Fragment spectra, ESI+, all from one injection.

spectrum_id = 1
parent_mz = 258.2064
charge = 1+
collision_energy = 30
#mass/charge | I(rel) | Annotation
69.070 | 3 | 
81.070 | 5 | C6H9+ (C8H19NO3 lost)
95.086 | 7 | C7H11+ (C7H17NO3 lost)
97.101 | 5 | C7H13+ (C7H15NO3 lost)
121.101 | 4 | 
177.164 | 6 | C13H21+ (CH7NO3 lost)
194.191 | 10 | C13H24N+ (CH2O2 + H2O lost)
195.174 | 3 | 
212.201 | 3 | 
222.185 | 11 | C14H24NO+ (2 H2O lost)
240.196 | 100 | C14H26NO2+ (H2O lost)
Annotation: C14H28NO3+; most likely C14H27NO3 as [M+H]+. No structure assigned. Class: Fatty Acyls. Confidence 0.96. Elutes at 14.4 min.
Chance of each structure for C14H27NO3 [M+H]+: 14-amino-14-oxotetradecanoic acid, NC(=O)CCCCCCCCCCCCC(=O)O (in silico) (12%); 14-amino-7-oxotetradecanoic acid, NCCCCCCCC(=O)CCCCCC(=O)O (6%); other (82%)

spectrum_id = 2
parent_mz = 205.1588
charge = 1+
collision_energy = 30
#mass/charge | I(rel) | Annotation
71.049 | 9 | C4H7O+ (C10H14 lost)
81.070 | 4 | C6H9+ (C8H12O lost)
87.045 | 12 | 
91.055 | 2 | C7H7+ (C7H14O lost)
93.070 | 4 | C7H9+ (C7H12O lost)
95.086 | 8 | C7H11+ (C7H10O lost)
95.092 | 1 | 
105.070 | 11 | C8H9+ (C6H12O lost)
107.086 | 3 | C8H11+ (C6H10O lost)
113.096 | 12 | C7H13O+ (C7H8 lost)
119.085 | 3 | C9H11+ (C5H10O lost)
121.101 | 4 | C9H13+ (C5H8O lost)
131.086 | 6 | C10H11+ (C4H10O lost)
145.101 | 10 | C11H13+ (C3H8O lost)
147.117 | 19 | C11H15+ (C3H6O lost)
159.118 | 2 | C12H15+ (C2H6O lost)
161.133 | 3 | C12H17+ (C2H4O lost)
163.148 | 2 | C12H19+ (C2H2O lost)
181.156 | 1 | 
187.148 | 27 | C14H19+ (H2O lost)
195.960 | 2 | 
205.159 | 100 | C14H21O+ precursor
Annotation: The ion is C14H21O+. Confidence 1.00. Elutes at 14.4 min.

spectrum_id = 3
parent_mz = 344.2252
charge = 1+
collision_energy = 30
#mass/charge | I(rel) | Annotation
217.159 | 32 | C15H21O+ (C3H13NO2S lost)
235.170 | 100 | C15H23O2+ (C3H11NOS lost)
Annotation: Formula only (level 4): C18H33NO3S, [M+H]+. Elutes at 14.4 min.

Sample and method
MS platform: Thermo Q Exactive Orbitrap
Run type: pooled QC
Sample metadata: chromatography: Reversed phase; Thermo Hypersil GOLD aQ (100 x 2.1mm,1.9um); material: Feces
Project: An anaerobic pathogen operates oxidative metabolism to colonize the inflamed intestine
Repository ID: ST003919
